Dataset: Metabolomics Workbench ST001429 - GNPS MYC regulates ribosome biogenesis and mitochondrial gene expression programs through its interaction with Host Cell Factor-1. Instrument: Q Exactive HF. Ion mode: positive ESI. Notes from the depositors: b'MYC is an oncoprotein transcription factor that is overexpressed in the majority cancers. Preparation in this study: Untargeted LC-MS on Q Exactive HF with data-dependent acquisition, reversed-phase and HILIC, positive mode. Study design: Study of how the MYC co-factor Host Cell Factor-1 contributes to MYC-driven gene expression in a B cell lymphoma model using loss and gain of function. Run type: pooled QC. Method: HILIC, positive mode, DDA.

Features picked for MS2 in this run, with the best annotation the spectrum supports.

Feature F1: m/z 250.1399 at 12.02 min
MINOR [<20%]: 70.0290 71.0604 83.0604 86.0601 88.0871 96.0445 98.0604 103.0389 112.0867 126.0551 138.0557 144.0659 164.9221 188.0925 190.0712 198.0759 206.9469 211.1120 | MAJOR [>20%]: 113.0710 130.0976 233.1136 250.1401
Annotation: Likely formula C9H19N3O5 ([M+H]+, ion C9H20N3O5+). (p = 0.84).
Peak formulas, by exact mass: 70.0290 = C3H4NO+; 71.0604 = C3H7N2+; 83.0604 = C4H7N2+; 86.0601 = C4H8NO+; 88.0871 = C3H10N3+; 96.0445 = C5H6NO+; 98.0604 = C5H8NO+; 103.0389 = C4H7O3+; 112.0867 = C5H10N3+; 113.0710 = C5H9N2O+; 126.0551 = C6H8NO2+; 130.0976 = C5H12N3O+; 138.0557 = C7H8NO2+; 144.0659 = C6H10NO3+; 188.0925 = C8H14NO4+ (CH6N2O lost); 190.0712 = C7H12NO5+ (C2H8N2 lost); 233.1136 = C9H17N2O5+ (NH3 lost); 250.1401 = precursor

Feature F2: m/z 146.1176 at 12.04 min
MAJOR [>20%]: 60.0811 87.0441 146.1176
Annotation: The ion is C7H16NO2+. (p = 1.00).
Candidates for C7H16NO2 [M]+, with the chance of each: Deoxycarnitine, C[N+](C)(C)CCCC(=O)O (41%); Acetylcholine, CC(=O)OCC[N+](C)(C)C (32%); not listed (27%)
Peak formulas, by exact mass: 60.0811 = C3H10N+ (C4H6O2 lost); 87.0441 = C4H7O2+ (C3H9N lost); 146.1176 = precursor

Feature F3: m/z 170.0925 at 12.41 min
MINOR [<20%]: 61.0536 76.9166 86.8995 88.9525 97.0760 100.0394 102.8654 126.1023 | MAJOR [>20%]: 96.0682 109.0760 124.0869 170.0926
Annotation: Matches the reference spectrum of 3-methylhistidine. Formula C7H11N3O2, ion [M+H]+, structure Cn1cncc1CC(N)C(=O)O. The spectrum does not separate it from 1-Methyl-L-histidine (Cn1cnc(CC(N)C(=O)O)c1). Class: Organic acids and derivatives / Carboxylic acids and derivatives.
Peak formulas, by exact mass: 97.0760 = C5H9N2+ (C2H3NO2 lost); 109.0760 = C6H9N2+ (CH3NO2 lost); 124.0869 = C6H10N3+ (CH2O2 lost); 126.1023 = C6H12N3+ (CO2 lost); 170.0926 = precursor

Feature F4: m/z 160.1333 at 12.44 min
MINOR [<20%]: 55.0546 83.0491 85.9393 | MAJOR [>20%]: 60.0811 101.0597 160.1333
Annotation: The ion is C8H18NO2+. (p = 1.00).
Peak formulas, by exact mass: 55.0546 = C4H7+; 60.0811 = C3H10N+; 83.0491 = C5H7O+ (C3H11NO lost); 101.0597 = C5H9O2+ (C3H9N lost); 160.1333 = precursor

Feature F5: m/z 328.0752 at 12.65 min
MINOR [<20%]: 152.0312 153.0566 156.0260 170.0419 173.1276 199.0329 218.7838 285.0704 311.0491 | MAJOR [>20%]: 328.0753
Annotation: Likely formula C10H15N3O8 ([M+Na]+, ion C10H15N3NaO8+). (p = 0.98).
Candidates for C10H15N3O8 [M+Na]+, with the chance of each: NC(=O)NC(CC(=O)O)C(=O)NC(CCC(=O)O)C(=O)O (in silico) (23%); not listed (77%)
Peak formulas, by exact mass: 170.0419 = C5H9NNaO4+; 199.0329 = C5H8N2NaO5+; 285.0704 = C9H14N2NaO7+ (HNCO lost); 311.0491 = C10H12N2NaO8+ (NH3 lost); 328.0753 = precursor

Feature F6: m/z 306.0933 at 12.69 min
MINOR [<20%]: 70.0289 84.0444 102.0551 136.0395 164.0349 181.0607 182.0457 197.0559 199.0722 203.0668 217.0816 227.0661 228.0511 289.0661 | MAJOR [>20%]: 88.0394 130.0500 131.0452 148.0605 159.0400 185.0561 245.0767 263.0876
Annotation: Likely formula C10H15N3O8 ([M+H]+, ion C10H16N3O8+). Likely class: Carboxylic acids and derivatives. (p = 0.99).
Candidates for C10H15N3O8 [M+H]+, with the chance of each: NC(=O)NC(CC(=O)O)C(=O)NC(CCC(=O)O)C(=O)O (in silico) (23%); not listed (77%)
Peak formulas, by exact mass: 70.0289 = C3H4NO+; 84.0444 = C4H6NO+; 88.0394 = C3H6NO2+; 102.0551 = C4H8NO2+; 130.0500 = C5H8NO3+; 131.0452 = C4H7N2O3+; 136.0395 = C7H6NO2+; 148.0605 = C5H10NO4+; 159.0400 = C5H7N2O4+; 164.0349 = C8H6NO3+; 181.0607 = C8H9N2O3+; 182.0457 = C8H8NO4+; 185.0561 = C7H9N2O4+; 197.0559 = C8H9N2O4+; 199.0722 = C8H11N2O4+; 203.0668 = C7H11N2O5+; 217.0816 = C8H13N2O5+ (C2H3NO3 lost); 228.0511 = C9H10NO6+ (CH6N2O2 lost); 245.0767 = C9H13N2O6+ (CH3NO2 lost); 263.0876 = C9H15N2O7+ (HNCO lost)

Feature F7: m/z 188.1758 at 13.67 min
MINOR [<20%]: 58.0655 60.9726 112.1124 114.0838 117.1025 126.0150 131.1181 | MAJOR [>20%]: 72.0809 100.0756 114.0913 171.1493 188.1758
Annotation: C9H21N3O, seen as [M+H]+; assigned to N8-Acetylspermidine, CC(=O)NCCCCNCCCN. (p = 0.95).
Candidates for C9H21N3O [M+H]+, with the chance of each: N8-Acetylspermidine, CC(=O)NCCCCNCCCN (95%); not listed (5%)
Peak formulas, by exact mass: 58.0655 = C3H8N+; 72.0809 = C4H10N+; 100.0756 = C5H10NO+ (piece *CCCNC(C)=O); 112.1124 = C7H14N+ (C2H8N2O lost); 114.0913 = C6H12NO+ (piece *CCCCNC(C)=O); 117.1025 = C5H13N2O+ (C4H9N lost); 131.1181 = C6H15N2O+ (piece *NCCCCNC(C)=O); 171.1493 = C9H19N2O+ (NH3 lost); 188.1758 = precursor

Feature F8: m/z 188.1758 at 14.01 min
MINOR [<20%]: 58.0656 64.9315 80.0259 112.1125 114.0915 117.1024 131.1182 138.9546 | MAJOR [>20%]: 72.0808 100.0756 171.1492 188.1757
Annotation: C9H21N3O, seen as [M+H]+; assigned to N8-Acetylspermidine, CC(=O)NCCCCNCCCN. Likely class: Carboximidic acids and derivatives. (p = 0.94).
Candidates for C9H21N3O [M+H]+, with the chance of each: N8-Acetylspermidine, CC(=O)NCCCCNCCCN (94%); not listed (6%)
Peak formulas, by exact mass: 58.0656 = C3H8N+; 72.0808 = C4H10N+; 100.0756 = C5H10NO+ (piece *CCCNC(C)=O); 112.1125 = C7H14N+ (C2H8N2O lost); 114.0915 = C6H12NO+ (piece *CCCCNC(C)=O); 117.1024 = C5H13N2O+ (C4H9N lost); 131.1182 = C6H15N2O+ (piece *NCCCCNC(C)=O); 171.1492 = C9H19N2O+ (NH3 lost); 188.1757 = precursor

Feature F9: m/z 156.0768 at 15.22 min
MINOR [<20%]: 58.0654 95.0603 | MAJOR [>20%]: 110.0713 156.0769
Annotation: C6H9N3O2, seen as [M+H]+; assigned to histidine, NC(Cc1c[nH]cn1)C(=O)O. Likely class: Carboxylic acids and derivatives. (p = 0.90).
Candidates for C6H9N3O2 [M+H]+, with the chance of each: histidine, NC(Cc1c[nH]cn1)C(=O)O (90%); not listed (10%)
Peak formulas, by exact mass: 58.0654 = C3H8N+ (C3H2N2O2 lost); 95.0603 = C5H7N2+ (CH3NO2 lost); 110.0713 = C5H8N3+ histidine immonium; 156.0769 = precursor

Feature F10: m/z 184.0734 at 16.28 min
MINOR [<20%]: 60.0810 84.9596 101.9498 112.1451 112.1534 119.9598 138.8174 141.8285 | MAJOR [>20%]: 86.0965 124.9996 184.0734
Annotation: The ion is C5H15NO4P+. (p = 1.00).
Candidates for C5H14NO4P [M]+, with the chance of each: Phosphocholine, C[N+](C)(C)CCOP(=O)([O-])O (47%); not listed (53%)
Peak formulas, by exact mass: 60.0810 = C3H10N+; 86.0965 = C5H12N+ (H3PO4 lost); 124.9996 = C2H6O4P+ (C3H9N lost); 184.0734 = precursor

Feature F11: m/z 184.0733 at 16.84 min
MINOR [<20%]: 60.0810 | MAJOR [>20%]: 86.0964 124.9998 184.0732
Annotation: The ion is C5H15NO4P+. (p = 1.00).
Peak formulas, by exact mass: 60.0810 = C3H10N+; 86.0964 = C5H12N+ (H3PO4 lost); 124.9998 = C2H6O4P+ (C3H9N lost); 184.0732 = precursor

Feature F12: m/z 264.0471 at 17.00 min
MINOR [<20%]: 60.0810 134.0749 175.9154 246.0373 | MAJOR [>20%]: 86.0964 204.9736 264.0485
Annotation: Formula C8H13N3O3S2 ([M+H]+), rings plus double bonds: 4. No structure assigned.
Peak formulas, by exact mass: 60.0810 = C3H10N+; 86.0964 = C5H12N+; 134.0749 = C4H12N3S+; 204.9736 = C5H5N2O3S2+ (C3H9N lost); 246.0373 = C8H12N3O2S2+ (H2O lost); 264.0485 = precursor

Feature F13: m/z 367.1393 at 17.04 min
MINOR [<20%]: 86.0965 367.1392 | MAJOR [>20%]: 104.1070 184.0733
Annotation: The ion is C10H29N2O8P2+. This ion alone may not settle the call. (p = 0.93).
Peak formulas, by exact mass: 86.0965 = C5H12N+; 104.1070 = C5H14NO+; 184.0733 = C5H15NO4P+; 367.1392 = precursor

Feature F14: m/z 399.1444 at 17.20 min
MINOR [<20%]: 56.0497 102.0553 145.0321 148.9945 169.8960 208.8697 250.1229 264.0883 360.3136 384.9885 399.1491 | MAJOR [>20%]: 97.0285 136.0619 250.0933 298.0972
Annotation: C15H22N6O5S, seen as [M+H]+. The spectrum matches S-adenosyl-L-methionine, C[S+](CCC(N)C(=O)[O-])CC1OC(n2cnc3c(N)ncnc32)C(O)C1O (MSI level 2). Belongs to 5-deoxyribonucleosides.
Peak formulas, by exact mass: 56.0497 = C3H6N+; 97.0285 = C5H5O2+; 102.0553 = C4H8NO2+; 136.0619 = C5H6N5+ protonated adenine; 145.0321 = C6H9O2S+; 250.0933 = C10H12N5O3+ (piece *CC1OC(n2cnc3c(N)ncnc32)C(O)C1O); 264.0883 = C14H10N5O+; 298.0972 = C11H16N5O3S+; 399.1491 = precursor

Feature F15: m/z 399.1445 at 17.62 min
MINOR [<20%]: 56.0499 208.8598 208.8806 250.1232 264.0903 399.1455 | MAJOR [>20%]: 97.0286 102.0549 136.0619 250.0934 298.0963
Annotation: Putatively S-adenosyl-L-methionine (C15H22N6O5S, [M+H]+): C[S+](CCC(N)C(=O)[O-])CC1OC(n2cnc3c(N)ncnc32)C(O)C1O. Compound class: Nucleosides, nucleotides, and analogues / 5-deoxyribonucleosides.
Peak formulas, by exact mass: 56.0499 = C3H6N+; 97.0286 = C5H5O2+; 102.0549 = C4H8NO2+; 136.0619 = C5H6N5+ protonated adenine; 250.0934 = C10H12N5O3+ (piece *CC1OC(n2cnc3c(N)ncnc32)C(O)C1O); 264.0903 = C10H18NO5S+ (piece *C1OC(C[S+](C)CCC(N)C(=O)[O-])C(O)C1O); 298.0963 = C11H16N5O3S+; 399.1455 = precursor

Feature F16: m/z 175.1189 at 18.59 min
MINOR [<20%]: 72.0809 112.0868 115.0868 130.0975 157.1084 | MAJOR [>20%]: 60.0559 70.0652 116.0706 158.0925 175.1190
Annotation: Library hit: Arginine; C6H14N4O2; [M+H]+; N=C(N)NCCCC(N)C(=O)O.
Peak formulas, by exact mass: 70.0652 = C4H8N+; 72.0809 = C4H10N+; 112.0868 = C5H10N3+ (CH5NO2 lost); 115.0868 = C5H11N2O+ (CH4N2O lost); 116.0706 = C5H10NO2+ (piece *CCCC(N)C(=O)O); 130.0975 = C5H12N3O+ (CH3NO lost); 157.1084 = C6H13N4O+ (H2O lost); 158.0925 = C6H12N3O2+ (NH3 lost); 175.1190 = precursor

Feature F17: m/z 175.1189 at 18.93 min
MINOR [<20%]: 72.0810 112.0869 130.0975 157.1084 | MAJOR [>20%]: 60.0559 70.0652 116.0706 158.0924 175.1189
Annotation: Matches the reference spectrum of Arginine. Formula C6H14N4O2, ion [M+H]+, structure N=C(N)NCCCC(N)C(=O)O. Belongs to Organic acids and derivatives / Carboxylic acids and derivatives.
Peak formulas, by exact mass: 70.0652 = C4H8N+; 72.0810 = C4H10N+; 112.0869 = C5H10N3+ (CH5NO2 lost); 116.0706 = C5H10NO2+ (piece *CCCC(N)C(=O)O); 130.0975 = C5H12N3O+ (CH3NO lost); 157.1084 = C6H13N4O+ (H2O lost); 158.0924 = C6H12N3O2+ (NH3 lost); 175.1189 = precursor

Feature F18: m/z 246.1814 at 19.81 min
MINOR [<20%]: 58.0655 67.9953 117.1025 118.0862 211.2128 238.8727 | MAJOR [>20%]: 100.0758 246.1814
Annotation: The ion is C11H24N3O3+. Likely class: Carboxylic acids and derivatives. (p = 1.00).
Candidates for C11H24N3O3 [M]+, with the chance of each: C[N+](C)(C)CC(=O)NCCCCC(N)C(=O)O (22%); C[N+](C)(C)CC(=O)NC(CCCCN)C(=O)O (in silico) (12%); not listed (66%)
Peak formulas, by exact mass: 58.0655 = C3H8N+; 100.0758 = C5H10NO+; 117.1025 = C5H13N2O+; 118.0862 = C5H12NO2+; 246.1814 = precursor

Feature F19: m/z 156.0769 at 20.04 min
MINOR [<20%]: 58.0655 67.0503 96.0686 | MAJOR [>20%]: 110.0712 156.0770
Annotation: Likely formula C6H9N3O2 ([M+H]+, ion C6H10N3O2+). (p = 0.96).
Candidates for C6H9N3O2 [M+H]+, with the chance of each: histidine, NC(Cc1c[nH]cn1)C(=O)O (38%); Cc1ncc(N)n1CC(=O)O (in silico) (4%); 3-(1-Pyrazolyl)-alanine, NC(Cn1cccn1)C(=O)O (4%); not listed (54%)
Peak formulas, by exact mass: 58.0655 = C3H8N+ (C3H2N2O2 lost); 110.0712 = C5H8N3+ (CH2O2 lost); 156.0770 = precursor

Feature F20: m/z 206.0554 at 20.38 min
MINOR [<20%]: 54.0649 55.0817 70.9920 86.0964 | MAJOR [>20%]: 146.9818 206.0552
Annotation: The ion is C5H14NNaO4P+. Likely class: Organic phosphonic acids and derivatives. (p = 1.00).
Candidates for C5H14NO4P [M+Na]+, with the chance of each: Phosphocholine, C[N+](C)(C)CCOP(=O)([O-])O (14%); not listed (86%)
Peak formulas, by exact mass: 86.0964 = C5H12N+; 146.9818 = C2H5NaO4P+ (C3H9N lost); 206.0552 = precursor

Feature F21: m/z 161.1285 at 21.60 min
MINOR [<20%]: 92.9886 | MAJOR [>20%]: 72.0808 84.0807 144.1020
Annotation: The ion is C7H17N2O2+. Likely class: Carboxylic acids and derivatives. (p = 1.00).
Peak formulas, by exact mass: 72.0808 = C4H10N+ (C3H7NO2 lost); 84.0807 = C5H10N+ (C2H7NO2 lost); 144.1020 = C7H14NO2+ (NH3 lost)

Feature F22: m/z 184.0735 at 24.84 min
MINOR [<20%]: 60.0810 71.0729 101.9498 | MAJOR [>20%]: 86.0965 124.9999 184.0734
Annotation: C5H15NO4P, seen as [M]+; assigned to Phosphocholine, C[N+](C)(C)CCOP(=O)([O-])O. (p = 0.96).
Candidates for C5H14NO4P [M]+, with the chance of each: Phosphocholine, C[N+](C)(C)CCOP(=O)([O-])O (96%); not listed (4%)
Peak formulas, by exact mass: 60.0810 = C3H10N+ protonated trimethylamine; 86.0965 = C5H12N+ (H3PO4 lost); 124.9999 = C2H6O4P+ (C3H9N lost); 184.0734 = precursor

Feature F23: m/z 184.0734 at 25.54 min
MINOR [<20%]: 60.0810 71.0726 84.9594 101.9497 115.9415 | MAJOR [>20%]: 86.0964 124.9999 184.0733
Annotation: C5H15NO4P, seen as [M]+; assigned to Phosphocholine, C[N+](C)(C)CCOP(=O)([O-])O. (p = 0.95).
Candidates for C5H14NO4P [M]+, with the chance of each: Phosphocholine, C[N+](C)(C)CCOP(=O)([O-])O (95%); not listed (5%)
Peak formulas, by exact mass: 60.0810 = C3H10N+ protonated trimethylamine; 86.0964 = C5H12N+ (H3PO4 lost); 124.9999 = C2H6O4P+ (C3H9N lost); 184.0733 = precursor
